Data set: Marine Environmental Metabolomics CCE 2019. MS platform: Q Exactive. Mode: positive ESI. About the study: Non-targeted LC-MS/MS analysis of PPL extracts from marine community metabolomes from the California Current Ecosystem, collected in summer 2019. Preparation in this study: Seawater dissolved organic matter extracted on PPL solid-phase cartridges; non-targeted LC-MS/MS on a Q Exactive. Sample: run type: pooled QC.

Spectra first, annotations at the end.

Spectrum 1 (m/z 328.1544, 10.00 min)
212.1074; 38
268.0967; 999 (C16H14NO3+)
282.1137; 126 (C17H16NO3+)
283.1906; 68
286.1074; 903 (C16H16NO4+)
311.1860; 45
Spectrum 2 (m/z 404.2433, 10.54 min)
91.0548; 842 (C7H7+)
117.0703; 598 (C9H9+)
119.0859; 420 (C9H11+)
128.0626; 40
129.0701; 999 (C10H9+)
131.0858; 454 (C10H11+)
133.0654; 69 (C9H9O+)
161.0962; 729 (C11H13O+)
163.0758; 31
Spectrum 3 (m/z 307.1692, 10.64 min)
91.0548; 999 (C7H7+)
105.0339; 376 (C7H5O+)
105.0702; 166 (C8H9+)
117.0702; 519 (C9H9+)
129.0701; 759 (C10H9+)
131.0858; 152 (C10H11+)
135.0806; 142 (C9H11O+)
141.0701; 303 (C11H9+)
143.0856; 331 (C11H11+)
145.0650; 146 (C10H9O+)
167.0857; 225 (C13H11+)
169.1016; 129 (C13H13+)
205.1013; 198 (C16H13+)
217.1011; 172 (C17H13+)
242.1087; 114 (C19H14+•)
245.1325; 200 (C19H17+)
257.1326; 265 (C20H17+)
275.1430; 158 (C20H19O+)
Spectrum 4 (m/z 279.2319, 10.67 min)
80.9486; 45
81.0706; 41 (C6H9+)
91.0548; 54 (C7H7+)
95.0497; 999 (C6H7O+)
95.0861; 58 (C7H11+)
99.0444; 48 (C5H7O2+)
105.0703; 57 (C8H9+)
107.0862; 35
109.1013; 39
124.0876; 98
149.0235; 767
156.0117; 37
204.0439; 131
219.0572; 230
220.1780; 72
221.1901; 164 (C15H25O+)
234.1369; 68
279.2316; 86 (C18H31O2+ precursor)
Spectrum 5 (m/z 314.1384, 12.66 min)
212.1074; 30
226.8938; 43
249.9099; 108
267.9205; 117
268.0969; 999 (C16H14NO3+)
286.1074; 839 (C16H16NO4+)
290.9367; 61

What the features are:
1 (328.1544): C19H22NO4+; most likely C19H21NO4 as [M+H]+. No structure assigned.
Candidates for C19H21NO4 [M+H]+, with the chance of each: CC(C)OC(=O)c1cc2cc3c4c(c2oc1=O)CCCN4CCC3: 0.46; CCCOC(=O)c1cc2cc3c4c(c2oc1=O)CCCN4CCC3 (in silico): 0.03; none of these: 0.51
2 (404.2433): Tentative composition C23H34NO5+.
3 (307.1692): Ion formula C21H23O2+; adduct and structure open.
4 (279.2319): Ion formula C18H31O2+; adduct and structure open.
5 (314.1384): Coumarin 314, CCOC(=O)c1cc2cc3c4c(c2oc1=O)CCCN4CCC3 or a close isomer (C18H19NO4, [M+H]+).
Candidates for C18H19NO4 [M+H]+, with the chance of each: Coumarin 314, CCOC(=O)c1cc2cc3c4c(c2oc1=O)CCCN4CCC3: 0.46; none of these: 0.54
